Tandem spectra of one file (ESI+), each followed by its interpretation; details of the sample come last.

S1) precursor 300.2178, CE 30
strong (>30%): 85.0286 [C4H5O2+] 300.2178 [C16H30NO4+ precursor]
medium (5-30%): 241.1440 [C13H21O4+ (loss of C3H9N)] 139.1120 [C9H15O+ (loss of C7H15NO3)] 60.0811 [C3H10N+] 255.1124 111.1169 [C8H15+ (loss of C8H15NO4)] 69.0702 [C5H9+] 89.0600 157.1233 [C9H17O2+ (loss of C7H13NO2)]
weak (<5%): 283.1752
Call: [M+H]+ of CAR 9:1, C16H29NO4 (rule-based lipid annotation). Retention time: 4.7 min.

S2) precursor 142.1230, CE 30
strong (>30%): 84.0809 [C5H10N+ (loss of C3H6O)] 86.0965 [C5H12N+ (loss of C3H4O)]
medium (5-30%): 96.0526 142.1232 [C8H16NO+ precursor] 113.9631
Call: Composition C8H16NO+; not identified further. (p = 0.99). Retention time: 4.7 min.
Possible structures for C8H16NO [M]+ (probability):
1-methyl-1-(oxiran-2-ylmethyl)pyrrolidin-1-ium, C[N+]1(CC2CO2)CCCC1 (0.12)
not listed (0.88)

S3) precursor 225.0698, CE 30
strong (>30%): 207.0592 [C10H11N2OS+ (loss of H2O)] 225.0699 [C10H13N2O2S+ precursor]
medium (5-30%): 181.0434 [C8H9N2OS+ (loss of C2H4O)] 165.0485 [C8H9N2S+ (loss of C2H4O2)] 174.0793 179.0820 [C9H11N2O2+ (loss of CH2S)] 139.0328 [C6H7N2S+ (loss of C4H6O2)] 132.0686
Call: Ion C10H13N2O2S+, likely [M+H]+ of C10H12N2O2S; structure open. Likely class: Benzothiazines. (p = 0.72). Retention time: 4.7 min.

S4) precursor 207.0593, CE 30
strong (>30%): 207.0592 [C10H11N2OS+ precursor]
medium (5-30%): 132.0686 [C8H8N2+•] 165.0486 [C8H9N2S+ (loss of C2H2O)] 174.0793 [C10H10N2O+•]
weak (<5%): 166.0325 [C8H8NOS+ (loss of C2H3N)] 131.0609 [C8H7N2+ (loss of C2H4OS)] 189.0491 [C10H9N2S+ (loss of H2O)] 164.0413 133.0526 148.0221 [C8H6NS+ (loss of C2H5NO)]
Call: Composition C10H11N2OS+; not identified further. Likely class: Indoles and derivatives. (p = 1.00). Retention time: 4.7 min.

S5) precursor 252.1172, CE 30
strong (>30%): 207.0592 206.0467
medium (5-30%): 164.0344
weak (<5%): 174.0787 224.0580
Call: Unknown. Retention time: 4.7 min.

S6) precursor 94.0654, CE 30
strong (>30%): 94.0654 [C6H8N+ precursor]
weak (<5%): 67.0545 [C5H7+ (loss of HCN)] 79.0417 [C5H5N+•] 53.0390 [C4H5+ (loss of C2H3N)]
Call: Composition C6H8N+; not identified further. Likely class: Pyridines and derivatives. (p = 1.00). Retention time: 4.8 min.

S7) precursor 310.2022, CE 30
strong (>30%): 85.0286 [C4H5O2+] 310.2022 [C17H28NO4+ precursor]
medium (5-30%): 121.1015 [C9H13+ (loss of C8H15NO4)] 251.1287 [C14H19O4+ (loss of C3H9N)] 149.0965 [C10H13O+ (loss of C7H15NO3)] 60.0812 [C3H10N+] 93.0701 [C7H9+]
weak (<5%): 79.0545
Call: Lipid: CAR 10:3 (C17H27NO4, [M+H]+). Retention time: 4.8 min.

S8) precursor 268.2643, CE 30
strong (>30%): 268.2642 [C17H34NO+ precursor]
medium (5-30%): 238.2536 [C16H32N+ (loss of CH2O)] 250.2537 [C17H32N+ (loss of H2O)] 56.0499 [C3H6N+]
weak (<5%): 81.0701 [C6H9+ (loss of C11H25NO)] 83.0856 [C6H11+ (loss of C11H23NO)] 69.0701 [C5H9+ (loss of C12H25NO)] 95.0858 [C7H11+ (loss of C10H23NO)] 67.0545 [C5H7+] 57.0703 [C4H9+] 55.0547 [C4H7+] 97.1016 [C7H13+ (loss of C10H21NO)] 93.0701 [C7H9+ (loss of C10H25NO)] 121.1017 [C9H13+ (loss of C8H21NO)]
Call: Composition C17H34NO+; not identified further. (p = 1.00). Retention time: 4.8 min.

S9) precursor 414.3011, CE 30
strong (>30%): 414.3011 [C26H40NO3+ precursor] 339.2689 [C24H35O+ (loss of C2H5NO2)] 76.0395 [C2H6NO2+]
medium (5-30%): 321.2584 [C24H33+ (loss of C2H7NO3)] 201.1642 [C15H21+] 215.1799 [C16H23+ (loss of C10H17NO3)] 158.0816 [C7H12NO3+] 175.1485 [C13H19+] 161.1328 [C12H17+] 147.1171 [C11H15+] 135.1171 [C10H15+] 81.0700 [C6H9+] 149.1329 [C11H17+] 107.0857 [C8H11+]
Call: Composition C26H40NO3+; not identified further. Possibly formed in the source. (p = 1.00). Retention time: 4.9 min.

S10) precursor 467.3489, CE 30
strong (>30%): 414.3012 [C26H40NO3+ (loss of 2 H2O + NH3)]
medium (5-30%): 432.3114 [C26H42NO4+ (loss of H2O + NH3)] 339.2683 [C24H35O+ (loss of C2H12N2O4)] 321.2591 [C24H33+ (loss of C2H14N2O5)] 76.0394 [C2H6NO2+] 201.1644 [C15H21+] 158.0818 [C7H12NO3+] 175.1485 [C13H19+] 215.1794 [C16H23+]
weak (<5%): 196.8877
Call: Glycoursodeoxycholic acid, CC(CCC(=O)NCC(=O)O)C1CCC2C3C(O)CC4CC(O)CCC4(C)C3CCC12C or a close isomer (C26H43NO5, [M+NH4]+). Likely class: Steroids and steroid derivatives. (p = 0.94). Retention time: 4.9 min.
Possible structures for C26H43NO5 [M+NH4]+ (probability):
Glycohyodeoxycholic acid, CC(CCC(=O)NCC(=O)O)C1CCC2C3CC(O)C4CC(O)CCC4(C)C3CCC12C (0.10)
Glycoursodeoxycholic acid, CC(CCC(=O)NCC(=O)O)C1CCC2C3C(O)CC4CC(O)CCC4(C)C3CCC12C (0.09)
glycodeoxycholic acid, CC(CCC(=O)NCC(=O)O)C1CCC2C3CCC4CC(O)CCC4(C)C3CC(O)C12C (0.07)
not listed (0.74)

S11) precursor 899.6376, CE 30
strong (>30%): 414.3004 [C26H40NO3+]
medium (5-30%): 432.3109 [C26H42NO4+] 339.2685 [C24H35O+] 76.0393 [C2H6NO2+] 321.2579 [C24H33+] 201.1639 [C15H21+] 158.0813 [C7H12NO3+] 215.1796 [C16H23+] 175.1482 [C13H19+] 161.1325 [C12H17+]
weak (<5%): 189.1638 [C14H21+] 149.1326 [C11H17+] 238.1440 147.1169
Call: Composition C52H87N2O10+; not identified further. Likely class: Steroids and steroid derivatives. (p = 1.00). Retention time: 4.9 min.
Possible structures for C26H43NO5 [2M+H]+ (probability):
glycodeoxycholic acid, CC(CCC(=O)NCC(=O)O)C1CCC2C3CCC4CC(O)CCC4(C)C3CC(O)C12C (0.30)
Glycoursodeoxycholic acid, CC(CCC(=O)NCC(=O)O)C1CCC2C3C(O)CC4CC(O)CCC4(C)C3CCC12C (0.29)
Glycohyodeoxycholic acid, CC(CCC(=O)NCC(=O)O)C1CCC2C3CC(O)C4CC(O)CCC4(C)C3CCC12C (0.04)
not listed (0.37)

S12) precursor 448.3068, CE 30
strong (>30%): 412.2855 [C26H38NO3+ (loss of 2 H2O)] 337.2536 [C24H33O+ (loss of C2H9NO4)]
medium (5-30%): 319.2424 [C24H31+ (loss of C2H11NO5)] 430.2971 [C26H40NO4+ (loss of H2O)] 76.0395 [C2H6NO2+] 158.0814 [C7H12NO3+] 309.2574 [C23H33+ (loss of C3H9NO5)] 355.2638 [C24H35O2+ (loss of C2H7NO3)] 213.1641 [C16H21+] 185.1330 [C14H17+] 199.1484 [C15H19+] 448.3039 [C26H42NO5+ precursor] 145.1015 [C11H13+] 159.1171 [C12H15+]
Call: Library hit: glycocholic acid; C26H43NO6; [M+H-H2O]+; CC(CCC(=O)NCC(=O)O)C1CCC2C3C(O)CC4CC(O)CCC4(C)C3CC(O)C12C. Retention time: 4.9 min.

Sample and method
Species: Homo sapiens
MS platform: Thermo Q Exactive Plus Orbitrap
Material: jejunum lumen supernatant
Time: time point 17
Method: HILIC, positive mode
Run details: factor: Time point 17
Study: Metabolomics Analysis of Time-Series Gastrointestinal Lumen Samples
